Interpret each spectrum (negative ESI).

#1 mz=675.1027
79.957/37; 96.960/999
Ion C30H27O16S-, likely [M-H]- of C30H28O16S; structure open. Energy setting: 27.5.
Fragment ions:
96.960 = HO4S-

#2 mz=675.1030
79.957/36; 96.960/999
Ion C30H27O16S-, likely [M-H]- of C30H28O16S; structure open. Energy setting: 27.5.
Fragment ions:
96.960 = HO4S-

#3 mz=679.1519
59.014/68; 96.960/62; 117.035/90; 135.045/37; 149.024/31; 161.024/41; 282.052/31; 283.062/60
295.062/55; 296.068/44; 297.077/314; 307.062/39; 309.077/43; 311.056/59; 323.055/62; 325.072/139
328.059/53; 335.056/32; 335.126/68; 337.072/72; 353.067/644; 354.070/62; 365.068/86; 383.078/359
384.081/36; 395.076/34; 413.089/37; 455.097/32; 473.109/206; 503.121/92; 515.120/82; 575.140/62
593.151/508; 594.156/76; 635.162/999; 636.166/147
Ion C30H31O18-, likely [M-H]- of C30H32O18; structure open. Energy setting: 27.5.
Fragment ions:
59.014 = C2H3O2-
117.035 = C8H5O-
161.024 = C9H5O3-
283.062 = C16H11O5-
295.062 = C17H11O5-
297.077 = C17H13O5-
309.077 = C18H13O5-
311.056 = C17H11O6-
325.072 = C18H13O6-
337.072 = C19H13O6-
353.067 = C19H13O7-
365.068 = C20H13O7-
383.078 = C20H15O8-
473.109 = C23H21O11-
503.121 = C24H23O12-
515.120 = C25H23O12-
575.140 = C27H27O14-
593.151 = C27H29O15- loss of C3H2O3
635.162 = C29H31O16- loss of CO2

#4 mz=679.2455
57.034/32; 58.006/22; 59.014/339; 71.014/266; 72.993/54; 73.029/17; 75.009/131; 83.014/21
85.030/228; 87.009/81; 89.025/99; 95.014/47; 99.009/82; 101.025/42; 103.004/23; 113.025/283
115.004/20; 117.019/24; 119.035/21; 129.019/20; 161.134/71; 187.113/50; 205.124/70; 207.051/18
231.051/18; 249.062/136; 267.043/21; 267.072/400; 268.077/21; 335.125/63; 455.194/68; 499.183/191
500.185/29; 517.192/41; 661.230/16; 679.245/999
Composition C29H43O18-; not identified further. Energy setting: 27.5.
Fragment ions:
57.034 = C3H5O-
59.014 = C2H3O2-
71.014 = C3H3O2-
72.993 = C2HO3-
73.029 = C3H5O2-
75.009 = C2H3O3-
83.014 = C4H3O2-
85.030 = C4H5O2-
87.009 = C3H3O3-
89.025 = C3H5O3-
95.014 = C5H3O2-
99.009 = C4H3O3-
101.025 = C4H5O3-
103.004 = C3H3O4-
113.025 = C5H5O3-
115.004 = C4H3O4-
117.019 = C4H5O4-
119.035 = C4H7O4-
129.019 = C5H5O4-
161.134 = C12H17-
187.113 = C13H15O-
205.124 = C13H17O2-
207.051 = C7H11O7-
231.051 = C9H11O7-
249.062 = C9H13O8-
267.072 = C9H15O9-
455.194 = C22H31O10-
499.183 = C23H31O12-
679.245 = precursor

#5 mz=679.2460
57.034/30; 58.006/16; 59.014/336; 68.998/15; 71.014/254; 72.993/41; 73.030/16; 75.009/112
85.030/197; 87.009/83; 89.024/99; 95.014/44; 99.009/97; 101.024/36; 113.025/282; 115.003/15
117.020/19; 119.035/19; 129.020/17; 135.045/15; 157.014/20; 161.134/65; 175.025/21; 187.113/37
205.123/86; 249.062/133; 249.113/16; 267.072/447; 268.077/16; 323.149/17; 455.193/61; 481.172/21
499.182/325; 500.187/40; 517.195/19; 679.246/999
Composition C29H43O18-; not identified further. Energy setting: 27.5.
Fragment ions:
57.034 = C3H5O-
59.014 = C2H3O2-
71.014 = C3H3O2-
72.993 = C2HO3-
75.009 = C2H3O3-
85.030 = C4H5O2-
87.009 = C3H3O3-
89.024 = C3H5O3-
95.014 = C5H3O2-
99.009 = C4H3O3-
101.024 = C4H5O3-
113.025 = C5H5O3-
117.020 = C4H5O4-
119.035 = C4H7O4-
157.014 = C6H5O5-
161.134 = C12H17-
175.025 = C6H7O6-
187.113 = C13H15O-
205.123 = C13H17O2-
249.062 = C9H13O8-
267.072 = C9H15O9-
455.193 = C22H31O10-
481.172 = C23H29O11-
499.182 = C23H31O12-
517.195 = C23H33O13-
679.246 = precursor

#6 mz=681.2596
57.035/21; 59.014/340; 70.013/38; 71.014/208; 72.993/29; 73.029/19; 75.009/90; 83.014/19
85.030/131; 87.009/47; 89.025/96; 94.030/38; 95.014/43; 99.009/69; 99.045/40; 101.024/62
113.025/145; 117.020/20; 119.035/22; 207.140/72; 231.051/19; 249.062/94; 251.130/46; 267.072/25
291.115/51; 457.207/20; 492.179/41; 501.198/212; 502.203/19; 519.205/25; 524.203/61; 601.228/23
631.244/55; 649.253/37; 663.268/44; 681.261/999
Ion C29H45O18-, likely [M-H]- of C29H46O18; structure open. Energy setting: 27.5.
Fragment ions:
57.035 = C3H5O-
59.014 = C2H3O2-
71.014 = C3H3O2-
72.993 = C2HO3-
73.029 = C3H5O2-
75.009 = C2H3O3-
83.014 = C4H3O2-
85.030 = C4H5O2-
87.009 = C3H3O3-
89.025 = C3H5O3-
95.014 = C5H3O2-
99.009 = C4H3O3-
99.045 = C5H7O2-
101.024 = C4H5O3-
113.025 = C5H5O3-
117.020 = C4H5O4-
119.035 = C4H7O4-
207.140 = C13H19O2-
231.051 = C9H11O7-
249.062 = C9H13O8-
251.130 = C14H19O4-
267.072 = C9H15O9-
501.198 = C23H33O12-
681.261 = precursor

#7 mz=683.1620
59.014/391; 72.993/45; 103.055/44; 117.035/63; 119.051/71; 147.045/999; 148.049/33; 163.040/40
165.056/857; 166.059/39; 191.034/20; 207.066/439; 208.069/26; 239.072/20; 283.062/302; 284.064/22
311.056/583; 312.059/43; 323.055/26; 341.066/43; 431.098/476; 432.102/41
Tentative composition C33H31O16-. Energy setting: 27.5.
Fragment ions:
59.014 = C2H3O2-
72.993 = C2HO3-
103.055 = C8H7-
117.035 = C8H5O-
119.051 = C8H7O-
147.045 = C9H7O2-
163.040 = C9H7O3-
165.056 = C9H9O3-
207.066 = C11H11O4-
283.062 = C16H11O5-
311.056 = C17H11O6-
341.066 = C18H13O7-
431.098 = C21H19O10-

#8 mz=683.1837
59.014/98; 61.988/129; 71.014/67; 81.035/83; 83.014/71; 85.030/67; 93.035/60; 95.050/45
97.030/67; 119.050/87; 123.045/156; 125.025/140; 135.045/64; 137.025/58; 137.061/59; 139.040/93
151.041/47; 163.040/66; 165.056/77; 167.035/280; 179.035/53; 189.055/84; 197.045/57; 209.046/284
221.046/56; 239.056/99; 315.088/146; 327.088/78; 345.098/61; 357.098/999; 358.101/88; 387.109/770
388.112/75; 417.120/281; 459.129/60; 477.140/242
Composition C30H35O18-; not identified further. Energy setting: 27.5.
Fragment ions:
59.014 = C2H3O2-
71.014 = C3H3O2-
81.035 = C5H5O-
83.014 = C4H3O2-
85.030 = C4H5O2-
93.035 = C6H5O-
95.050 = C6H7O-
97.030 = C5H5O2-
119.050 = C8H7O-
123.045 = C7H7O2-
125.025 = C6H5O3-
135.045 = C8H7O2-
137.025 = C7H5O3-
137.061 = C8H9O2-
139.040 = C7H7O3-
151.041 = C8H7O3-
163.040 = C9H7O3-
165.056 = C9H9O3-
167.035 = C8H7O4-
179.035 = C9H7O4-
189.055 = C11H9O3-
197.045 = C9H9O5-
209.046 = C10H9O5-
221.046 = C11H9O5-
239.056 = C11H11O6-
315.088 = C17H15O6-
327.088 = C18H15O6-
345.098 = C18H17O7-
357.098 = C19H17O7-
387.109 = C20H19O8-
417.120 = C21H21O9-
459.129 = C23H23O10-
477.140 = C23H25O11-

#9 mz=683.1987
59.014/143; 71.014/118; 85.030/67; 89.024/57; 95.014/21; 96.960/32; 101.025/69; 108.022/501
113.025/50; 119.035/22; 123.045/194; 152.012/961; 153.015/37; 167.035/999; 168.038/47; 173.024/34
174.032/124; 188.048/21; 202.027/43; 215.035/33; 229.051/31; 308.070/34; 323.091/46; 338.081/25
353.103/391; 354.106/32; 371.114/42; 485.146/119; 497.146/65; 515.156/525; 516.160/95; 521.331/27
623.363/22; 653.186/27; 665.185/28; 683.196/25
Tentative composition C34H35O15-. Energy setting: 27.5.
Fragment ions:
59.014 = C2H3O2-
71.014 = C3H3O2-
85.030 = C4H5O2-
89.024 = C3H5O3-
101.025 = C4H5O3-
108.022 = C6H4O2-•
113.025 = C5H5O3-
123.045 = C7H7O2-
152.012 = C7H4O4-•
167.035 = C8H7O4-
174.032 = C10H6O3-•
353.103 = C20H17O6-
371.114 = C20H19O7-
485.146 = C25H25O10-
497.146 = C26H25O10-
515.156 = C26H27O11-
683.196 = precursor

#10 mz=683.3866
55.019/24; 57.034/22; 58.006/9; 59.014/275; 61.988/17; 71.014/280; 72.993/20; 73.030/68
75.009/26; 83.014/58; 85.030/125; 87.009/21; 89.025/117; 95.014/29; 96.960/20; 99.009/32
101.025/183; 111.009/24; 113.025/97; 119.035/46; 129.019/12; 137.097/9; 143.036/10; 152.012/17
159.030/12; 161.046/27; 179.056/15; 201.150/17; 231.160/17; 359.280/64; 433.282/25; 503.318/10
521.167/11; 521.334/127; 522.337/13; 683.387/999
Composition C32H59O15-; not identified further. Energy setting: 27.5.
Fragment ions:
55.019 = C3H3O-
57.034 = C3H5O-
59.014 = C2H3O2-
71.014 = C3H3O2-
72.993 = C2HO3-
73.030 = C3H5O2-
75.009 = C2H3O3-
83.014 = C4H3O2-
85.030 = C4H5O2-
87.009 = C3H3O3-
89.025 = C3H5O3-
95.014 = C5H3O2-
99.009 = C4H3O3-
101.025 = C4H5O3-
111.009 = C5H3O3-
113.025 = C5H5O3-
119.035 = C4H7O4-
129.019 = C5H5O4-
159.030 = C6H7O5-
161.046 = C6H9O5-
179.056 = C6H11O6-
201.150 = C11H21O3-
231.160 = C12H23O4-
359.280 = C20H39O5-
433.282 = C22H41O8-
521.334 = C26H49O10-
683.387 = precursor

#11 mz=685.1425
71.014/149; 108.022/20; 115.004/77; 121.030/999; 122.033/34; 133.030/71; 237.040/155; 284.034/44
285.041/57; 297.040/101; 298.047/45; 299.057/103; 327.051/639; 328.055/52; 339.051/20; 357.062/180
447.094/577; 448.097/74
Composition C32H29O17-; not identified further. Energy setting: 27.5.
Fragment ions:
71.014 = C3H3O2-
115.004 = C4H3O4-
121.030 = C7H5O2-
133.030 = C8H5O2-
237.040 = C11H9O6-
285.041 = C15H9O6-
297.040 = C16H9O6-
299.057 = C16H11O6-
327.051 = C17H11O7-
357.062 = C18H13O8-
447.094 = C21H19O11-

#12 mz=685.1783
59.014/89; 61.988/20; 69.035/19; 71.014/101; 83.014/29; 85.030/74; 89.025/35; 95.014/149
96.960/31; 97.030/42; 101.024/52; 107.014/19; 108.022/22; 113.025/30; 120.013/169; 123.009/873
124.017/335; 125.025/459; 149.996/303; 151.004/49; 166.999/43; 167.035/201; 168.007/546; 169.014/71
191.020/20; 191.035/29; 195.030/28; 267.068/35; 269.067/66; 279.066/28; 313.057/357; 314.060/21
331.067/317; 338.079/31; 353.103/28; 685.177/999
Ion C33H33O16-, likely [M-H]- of C33H34O16; structure open. Energy setting: 27.5.
Fragment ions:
59.014 = C2H3O2-
71.014 = C3H3O2-
85.030 = C4H5O2-
89.025 = C3H5O3-
95.014 = C5H3O2-
97.030 = C5H5O2-
101.024 = C4H5O3-
124.017 = C6H4O3-•
125.025 = C6H5O3-
167.035 = C8H7O4-
168.007 = C7H4O5-•
169.014 = C7H5O5-
267.068 = C16H11O4-
269.067 = C12H13O7-
313.057 = C13H13O9-
331.067 = C13H15O10-
685.177 = precursor

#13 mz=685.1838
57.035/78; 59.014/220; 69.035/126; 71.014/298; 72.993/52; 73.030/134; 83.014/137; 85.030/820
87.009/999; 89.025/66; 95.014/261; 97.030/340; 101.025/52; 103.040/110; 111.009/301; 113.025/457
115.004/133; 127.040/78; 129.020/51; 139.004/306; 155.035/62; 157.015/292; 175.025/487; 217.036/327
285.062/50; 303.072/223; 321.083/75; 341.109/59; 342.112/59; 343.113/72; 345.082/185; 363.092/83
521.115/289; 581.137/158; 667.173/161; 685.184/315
Ion C26H37O21-, likely [M-H]- of C26H38O21; structure open. Class: Organooxygen compounds. Energy setting: 27.5.
Fragment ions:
57.035 = C3H5O-
59.014 = C2H3O2-
69.035 = C4H5O-
71.014 = C3H3O2-
72.993 = C2HO3-
73.030 = C3H5O2-
83.014 = C4H3O2-
85.030 = C4H5O2-
87.009 = C3H3O3-
89.025 = C3H5O3-
95.014 = C5H3O2-
97.030 = C5H5O2-
101.025 = C4H5O3-
103.040 = C4H7O3-
111.009 = C5H3O3-
113.025 = C5H5O3-
115.004 = C4H3O4-
127.040 = C6H7O3-
129.020 = C5H5O4-
155.035 = C7H7O4-
157.015 = C6H5O5-
175.025 = C6H7O6-
217.036 = C8H9O7-
285.062 = C12H13O8-
303.072 = C12H15O9-
321.083 = C12H17O10-
341.109 = C12H21O11-
521.115 = C20H25O16-
581.137 = C22H29O18-
667.173 = C26H35O20- loss of H2O
685.184 = precursor

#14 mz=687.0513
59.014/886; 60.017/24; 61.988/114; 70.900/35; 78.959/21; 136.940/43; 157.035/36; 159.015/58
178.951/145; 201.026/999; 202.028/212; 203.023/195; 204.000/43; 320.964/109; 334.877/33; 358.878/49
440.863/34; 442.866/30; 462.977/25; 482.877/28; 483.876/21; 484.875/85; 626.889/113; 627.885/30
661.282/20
Not annotated. Energy setting: 27.5.

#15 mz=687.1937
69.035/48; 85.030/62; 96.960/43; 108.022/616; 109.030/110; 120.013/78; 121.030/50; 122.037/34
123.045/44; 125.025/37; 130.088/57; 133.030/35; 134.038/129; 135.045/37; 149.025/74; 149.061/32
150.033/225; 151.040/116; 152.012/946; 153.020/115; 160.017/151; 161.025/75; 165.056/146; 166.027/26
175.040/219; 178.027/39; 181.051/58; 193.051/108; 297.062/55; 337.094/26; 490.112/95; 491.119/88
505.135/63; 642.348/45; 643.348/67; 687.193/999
Ion C33H35O16-, likely [M-H]- of C33H36O16; structure open. Energy setting: 27.5.
Fragment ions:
69.035 = C4H5O-
85.030 = C4H5O2-
108.022 = C6H4O2-•
109.030 = C6H5O2-
121.030 = C7H5O2-
123.045 = C7H7O2-
134.038 = C8H6O2-•
149.025 = C8H5O3-
150.033 = C8H6O3-•
151.040 = C8H7O3-
152.012 = C7H4O4-•
153.020 = C7H5O4-
161.025 = C9H5O3-
165.056 = C9H9O3-
175.040 = C10H7O3-
181.051 = C9H9O4-
193.051 = C10H9O4-
297.062 = C13H13O8-
490.112 = C23H22O12-•
491.119 = C23H23O12-
505.135 = C24H25O12-
687.193 = precursor

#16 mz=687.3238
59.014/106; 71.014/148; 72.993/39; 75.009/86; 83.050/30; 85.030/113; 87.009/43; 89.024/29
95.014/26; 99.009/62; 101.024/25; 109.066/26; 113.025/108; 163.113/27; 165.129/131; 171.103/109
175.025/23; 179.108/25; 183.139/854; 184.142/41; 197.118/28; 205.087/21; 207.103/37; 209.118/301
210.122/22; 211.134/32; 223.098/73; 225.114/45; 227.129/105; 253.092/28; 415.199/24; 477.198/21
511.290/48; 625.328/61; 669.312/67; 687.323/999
Composition C33H51O15-; not identified further. Energy setting: 27.5.
Fragment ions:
59.014 = C2H3O2-
71.014 = C3H3O2-
72.993 = C2HO3-
75.009 = C2H3O3-
85.030 = C4H5O2-
87.009 = C3H3O3-
99.009 = C4H3O3-
113.025 = C5H5O3-
165.129 = C11H17O-
171.103 = C9H15O3-
183.139 = C11H19O2-
207.103 = C12H15O3-
209.118 = C12H17O3-
223.098 = C12H15O4-
225.114 = C12H17O4-
227.129 = C12H19O4-
669.312 = C33H49O14- loss of H2O
687.323 = precursor

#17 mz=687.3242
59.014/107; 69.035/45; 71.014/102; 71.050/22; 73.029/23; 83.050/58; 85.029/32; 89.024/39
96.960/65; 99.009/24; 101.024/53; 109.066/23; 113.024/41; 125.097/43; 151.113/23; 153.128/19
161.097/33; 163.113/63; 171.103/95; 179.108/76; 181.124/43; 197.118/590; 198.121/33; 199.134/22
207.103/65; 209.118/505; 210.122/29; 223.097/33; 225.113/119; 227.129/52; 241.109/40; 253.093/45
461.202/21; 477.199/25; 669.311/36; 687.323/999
Tentative composition C33H51O15-. Energy setting: 27.5.
Fragment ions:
59.014 = C2H3O2-
69.035 = C4H5O-
71.014 = C3H3O2-
83.050 = C5H7O-
85.029 = C4H5O2-
89.024 = C3H5O3-
99.009 = C4H3O3-
101.024 = C4H5O3-
113.024 = C5H5O3-
125.097 = C8H13O-
161.097 = C11H13O-
163.113 = C11H15O-
171.103 = C9H15O3-
179.108 = C11H15O2-
181.124 = C11H17O2-
197.118 = C11H17O3-
207.103 = C12H15O3-
209.118 = C12H17O3-
223.097 = C12H15O4-
225.113 = C12H17O4-
227.129 = C12H19O4-
241.109 = C12H17O5-
253.093 = C9H17O8-
477.199 = C21H33O12-
687.323 = precursor

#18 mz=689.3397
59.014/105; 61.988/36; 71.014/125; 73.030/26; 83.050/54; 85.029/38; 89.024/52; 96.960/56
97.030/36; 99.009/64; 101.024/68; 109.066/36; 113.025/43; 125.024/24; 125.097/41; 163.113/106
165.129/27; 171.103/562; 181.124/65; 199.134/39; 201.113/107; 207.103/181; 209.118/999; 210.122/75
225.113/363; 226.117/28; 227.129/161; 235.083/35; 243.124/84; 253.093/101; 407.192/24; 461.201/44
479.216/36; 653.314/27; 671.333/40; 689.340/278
Tentative composition C33H53O15-. Energy setting: 27.5.
Fragment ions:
59.014 = C2H3O2-
71.014 = C3H3O2-
83.050 = C5H7O-
89.024 = C3H5O3-
99.009 = C4H3O3-
101.024 = C4H5O3-
113.025 = C5H5O3-
125.097 = C8H13O-
163.113 = C11H15O-
171.103 = C9H15O3-
181.124 = C11H17O2-
201.113 = C10H17O4-
207.103 = C12H15O3-
209.118 = C12H17O3-
225.113 = C12H17O4-
227.129 = C12H19O4-
243.124 = C12H19O5-
253.093 = C9H17O8-
689.340 = precursor

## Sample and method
Source given for the study: Rhynchosia volubilis
Instrument: Q Exactive
Title: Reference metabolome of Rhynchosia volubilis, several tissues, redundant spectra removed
